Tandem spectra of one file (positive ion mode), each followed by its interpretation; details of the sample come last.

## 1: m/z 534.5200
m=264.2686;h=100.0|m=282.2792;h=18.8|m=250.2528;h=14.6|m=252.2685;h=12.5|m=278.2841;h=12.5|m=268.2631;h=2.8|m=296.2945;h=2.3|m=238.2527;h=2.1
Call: Composition C35H68NO2+; not identified further. Likely class: Sphingolipids. Estimated probability 1.00. Observed at 58.2 min.

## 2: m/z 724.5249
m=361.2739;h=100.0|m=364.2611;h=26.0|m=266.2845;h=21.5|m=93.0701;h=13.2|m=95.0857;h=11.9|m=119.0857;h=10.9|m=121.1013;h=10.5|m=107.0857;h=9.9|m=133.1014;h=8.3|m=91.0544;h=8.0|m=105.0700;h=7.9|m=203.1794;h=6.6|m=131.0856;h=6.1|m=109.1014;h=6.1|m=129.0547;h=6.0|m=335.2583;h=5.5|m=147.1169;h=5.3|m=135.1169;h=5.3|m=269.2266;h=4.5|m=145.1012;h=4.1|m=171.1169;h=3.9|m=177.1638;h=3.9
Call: Composition C41H75NO7P+; not identified further. Estimated probability 1.00. Observed at 56.5 min.

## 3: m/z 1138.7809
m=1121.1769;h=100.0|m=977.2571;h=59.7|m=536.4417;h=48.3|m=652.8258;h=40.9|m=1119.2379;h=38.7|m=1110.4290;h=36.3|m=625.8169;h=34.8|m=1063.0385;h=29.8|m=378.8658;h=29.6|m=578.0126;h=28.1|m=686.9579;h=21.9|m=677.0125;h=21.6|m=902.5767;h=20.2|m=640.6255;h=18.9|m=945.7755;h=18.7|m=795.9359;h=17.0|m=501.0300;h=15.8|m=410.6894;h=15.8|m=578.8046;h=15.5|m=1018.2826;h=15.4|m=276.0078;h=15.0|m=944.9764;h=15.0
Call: No annotation. Observed at 57.4 min.

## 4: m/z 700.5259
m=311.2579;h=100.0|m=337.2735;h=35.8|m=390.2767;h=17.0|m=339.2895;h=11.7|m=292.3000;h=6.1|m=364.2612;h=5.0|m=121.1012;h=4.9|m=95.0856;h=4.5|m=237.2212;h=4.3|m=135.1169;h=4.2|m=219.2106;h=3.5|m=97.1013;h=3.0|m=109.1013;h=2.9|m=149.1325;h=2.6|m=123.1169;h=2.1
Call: Likely formula C39H74NO7P ([M+H]+, ion C39H75NO7P+). Estimated probability 0.99. Observed at 56.4 min.

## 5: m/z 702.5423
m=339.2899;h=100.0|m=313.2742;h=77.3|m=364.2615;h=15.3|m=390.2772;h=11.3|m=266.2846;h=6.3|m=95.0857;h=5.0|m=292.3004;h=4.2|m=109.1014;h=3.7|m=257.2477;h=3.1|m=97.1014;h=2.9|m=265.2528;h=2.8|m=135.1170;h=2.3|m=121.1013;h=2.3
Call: Composition C39H77NO7P+; not identified further. Likely class: Glycerophospholipids. Estimated probability 0.99. Observed at 58.2 min.

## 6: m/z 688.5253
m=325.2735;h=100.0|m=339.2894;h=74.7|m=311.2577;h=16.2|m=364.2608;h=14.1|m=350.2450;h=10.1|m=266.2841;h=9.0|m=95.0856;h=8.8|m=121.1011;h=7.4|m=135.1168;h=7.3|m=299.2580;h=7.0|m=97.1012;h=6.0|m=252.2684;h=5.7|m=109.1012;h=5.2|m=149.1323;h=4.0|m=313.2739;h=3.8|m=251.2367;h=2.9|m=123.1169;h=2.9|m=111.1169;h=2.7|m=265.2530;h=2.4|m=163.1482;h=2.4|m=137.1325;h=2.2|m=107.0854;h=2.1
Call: Peaks explained: 364.2608 C18H39NO4P+, 350.2450 C17H37NO4P+, 339.2894 C21H39O3+, 325.2735 C20H37O3+, 311.2577 C19H35O3+, 266.2841 C18H36N+. Likely formula C38H74NO7P ([M+H]+, ion C38H75NO7P+). Likely class: Glycerophospholipids. Estimated probability 1.00. Observed at 57.2 min.

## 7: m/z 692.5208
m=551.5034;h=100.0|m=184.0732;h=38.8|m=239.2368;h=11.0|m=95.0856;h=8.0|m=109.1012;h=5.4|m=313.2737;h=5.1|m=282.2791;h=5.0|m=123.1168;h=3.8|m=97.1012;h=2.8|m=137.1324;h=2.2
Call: Assigned ions: 551.5034 C35H67O4+, 239.2368 C16H31O+, 184.0732 C5H15NO4P+, 95.0856 C7H11+. Composition C37H75NO8P+; not identified further. Likely class: Glycerophospholipids. Estimated probability 1.00. Observed at 56.3 min.

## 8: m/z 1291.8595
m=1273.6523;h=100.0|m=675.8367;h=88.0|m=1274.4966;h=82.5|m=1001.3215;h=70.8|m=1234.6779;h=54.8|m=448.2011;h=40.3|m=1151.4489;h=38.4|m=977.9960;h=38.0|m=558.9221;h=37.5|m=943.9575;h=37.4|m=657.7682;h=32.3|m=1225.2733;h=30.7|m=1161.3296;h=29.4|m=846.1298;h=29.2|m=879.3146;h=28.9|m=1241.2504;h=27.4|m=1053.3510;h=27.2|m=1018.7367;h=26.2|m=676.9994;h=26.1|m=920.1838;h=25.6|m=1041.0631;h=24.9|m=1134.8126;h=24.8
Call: Unassigned. Observed at 57.6 min.

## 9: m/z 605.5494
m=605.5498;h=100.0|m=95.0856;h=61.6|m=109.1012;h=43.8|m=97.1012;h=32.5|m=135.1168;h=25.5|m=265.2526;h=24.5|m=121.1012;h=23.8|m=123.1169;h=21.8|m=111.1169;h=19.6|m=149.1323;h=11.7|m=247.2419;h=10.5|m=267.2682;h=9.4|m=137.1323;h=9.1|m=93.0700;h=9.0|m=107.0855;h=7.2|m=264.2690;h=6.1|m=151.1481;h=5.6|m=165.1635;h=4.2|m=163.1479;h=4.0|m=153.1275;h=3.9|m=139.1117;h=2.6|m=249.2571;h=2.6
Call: Likely formula C39H74O5 ([M+H-H2O]+, ion C39H73O4+). Likely class: Glycerolipids. Estimated probability 0.95. Observed at 55.6 min.

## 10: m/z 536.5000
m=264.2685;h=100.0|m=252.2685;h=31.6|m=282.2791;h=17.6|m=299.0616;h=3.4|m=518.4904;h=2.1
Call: Fragment formulas: 282.2791 C18H36NO+, 264.2685 C18H34N+, 252.2685 C17H34N+. [M+H]+ of Cer 18:1;O2/16:1, C34H65NO3 (rule-based lipid annotation). Double-bond positions are not determined. Observed at 55.2 min.

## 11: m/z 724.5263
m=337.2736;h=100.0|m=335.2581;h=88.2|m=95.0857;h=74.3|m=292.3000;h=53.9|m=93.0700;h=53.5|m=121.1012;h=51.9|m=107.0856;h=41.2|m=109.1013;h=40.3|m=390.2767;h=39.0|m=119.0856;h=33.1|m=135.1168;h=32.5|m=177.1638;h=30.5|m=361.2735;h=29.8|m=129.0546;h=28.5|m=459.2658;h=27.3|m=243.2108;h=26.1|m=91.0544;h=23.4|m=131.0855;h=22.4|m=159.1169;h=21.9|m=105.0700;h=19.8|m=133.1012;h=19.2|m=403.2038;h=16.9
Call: Composition C41H75NO7P+; not identified further. Likely class: Glycerophospholipids. Estimated probability 1.00. Observed at 55.5 min.

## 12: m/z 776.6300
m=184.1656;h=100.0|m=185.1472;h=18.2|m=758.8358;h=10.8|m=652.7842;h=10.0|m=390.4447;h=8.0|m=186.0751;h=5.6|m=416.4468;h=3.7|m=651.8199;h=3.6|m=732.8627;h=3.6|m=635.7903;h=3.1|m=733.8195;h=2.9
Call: Unknown. Observed at 57.6 min.

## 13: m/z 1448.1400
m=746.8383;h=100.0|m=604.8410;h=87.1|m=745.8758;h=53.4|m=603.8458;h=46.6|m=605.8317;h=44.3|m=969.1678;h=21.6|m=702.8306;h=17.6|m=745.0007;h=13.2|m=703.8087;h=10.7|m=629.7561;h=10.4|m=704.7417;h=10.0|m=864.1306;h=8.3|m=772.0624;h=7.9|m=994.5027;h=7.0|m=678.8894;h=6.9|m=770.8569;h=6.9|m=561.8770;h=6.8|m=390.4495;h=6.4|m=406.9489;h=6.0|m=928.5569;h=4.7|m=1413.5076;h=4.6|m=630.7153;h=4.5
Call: No confident match or formula. Observed at 58.3 min.

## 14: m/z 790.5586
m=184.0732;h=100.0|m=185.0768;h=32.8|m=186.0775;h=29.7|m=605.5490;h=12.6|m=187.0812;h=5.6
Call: Likely formula C42H80NO10P ([M+H]+, ion C42H81NO10P+). Likely class: Glycerophospholipids. Estimated probability 0.90. Observed at 57.4 min.

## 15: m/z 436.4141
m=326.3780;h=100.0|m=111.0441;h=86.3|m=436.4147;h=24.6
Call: Likely formula C28H53NO2 ([M+H]+, ion C28H54NO2+). Estimated probability 0.97. Observed at 54.8 min.
Possible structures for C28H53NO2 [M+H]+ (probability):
  CCCCCCCCCCCCCCCCCCCCCCNCc1ccc(CO)o1 (in silico), p=23%
  other, p=77%

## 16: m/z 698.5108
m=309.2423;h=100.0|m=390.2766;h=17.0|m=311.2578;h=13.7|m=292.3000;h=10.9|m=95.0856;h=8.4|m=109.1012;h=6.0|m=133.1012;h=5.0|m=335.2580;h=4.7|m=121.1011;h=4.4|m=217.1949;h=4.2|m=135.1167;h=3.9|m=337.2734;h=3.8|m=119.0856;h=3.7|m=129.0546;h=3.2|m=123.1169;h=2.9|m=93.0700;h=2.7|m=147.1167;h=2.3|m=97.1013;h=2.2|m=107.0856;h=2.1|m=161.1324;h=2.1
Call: Composition C39H73NO7P+; not identified further. Likely class: Glycerophospholipids. Estimated probability 1.00. Observed at 54.8 min.

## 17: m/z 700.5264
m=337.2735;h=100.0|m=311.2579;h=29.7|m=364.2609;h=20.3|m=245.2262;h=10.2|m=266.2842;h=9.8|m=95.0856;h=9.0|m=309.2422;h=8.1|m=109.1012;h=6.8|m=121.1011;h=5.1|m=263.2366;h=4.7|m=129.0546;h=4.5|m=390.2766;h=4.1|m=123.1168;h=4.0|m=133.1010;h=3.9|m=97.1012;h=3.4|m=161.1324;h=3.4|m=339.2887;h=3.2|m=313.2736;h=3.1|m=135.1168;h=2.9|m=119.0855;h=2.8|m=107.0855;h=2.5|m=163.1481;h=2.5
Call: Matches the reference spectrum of PE O-34:3: C39H74NO7P, ion [M+H]+. Class: ether phosphatidylethanolamine. Observed at 57.4 min.

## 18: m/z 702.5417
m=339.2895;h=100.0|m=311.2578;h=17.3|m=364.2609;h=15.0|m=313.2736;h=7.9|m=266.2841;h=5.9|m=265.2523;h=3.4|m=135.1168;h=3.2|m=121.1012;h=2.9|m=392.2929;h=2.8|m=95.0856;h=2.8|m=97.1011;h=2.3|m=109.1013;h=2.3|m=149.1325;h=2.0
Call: Fragment formulas: 339.2895 C21H39O3+, 311.2578 C19H35O3+. Likely formula C39H76NO7P ([M+H]+, ion C39H77NO7P+). Likely class: Glycerophospholipids. Estimated probability 0.99. Observed at 59.2 min.

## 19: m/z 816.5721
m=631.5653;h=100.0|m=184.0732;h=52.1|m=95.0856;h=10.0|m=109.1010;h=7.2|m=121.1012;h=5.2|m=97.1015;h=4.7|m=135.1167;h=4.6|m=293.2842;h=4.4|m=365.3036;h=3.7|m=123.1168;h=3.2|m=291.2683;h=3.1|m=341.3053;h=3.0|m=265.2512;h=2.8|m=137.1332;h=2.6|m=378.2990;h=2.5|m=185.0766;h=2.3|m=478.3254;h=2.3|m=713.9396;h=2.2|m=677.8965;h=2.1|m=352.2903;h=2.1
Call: Lipid: PS 38:2 (C44H82NO10P, [M+H]+). Only the total of carbons and double bonds is known. Observed at 55.6 min.

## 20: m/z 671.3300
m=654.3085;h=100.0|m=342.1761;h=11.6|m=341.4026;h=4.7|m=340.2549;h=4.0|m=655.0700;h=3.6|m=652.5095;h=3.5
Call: Not annotated. Observed at 57.2 min.

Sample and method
Sample origin: Homo sapiens
MS platform: LTQ Orbitrap Velos
Preparation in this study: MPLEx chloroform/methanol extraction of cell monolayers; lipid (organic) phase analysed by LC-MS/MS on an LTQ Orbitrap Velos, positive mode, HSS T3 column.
Treatment: icMERS-CoV infection
Time: 48 h
Method: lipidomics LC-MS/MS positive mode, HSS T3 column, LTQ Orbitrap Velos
Material: primary human airway epithelial cells
Title: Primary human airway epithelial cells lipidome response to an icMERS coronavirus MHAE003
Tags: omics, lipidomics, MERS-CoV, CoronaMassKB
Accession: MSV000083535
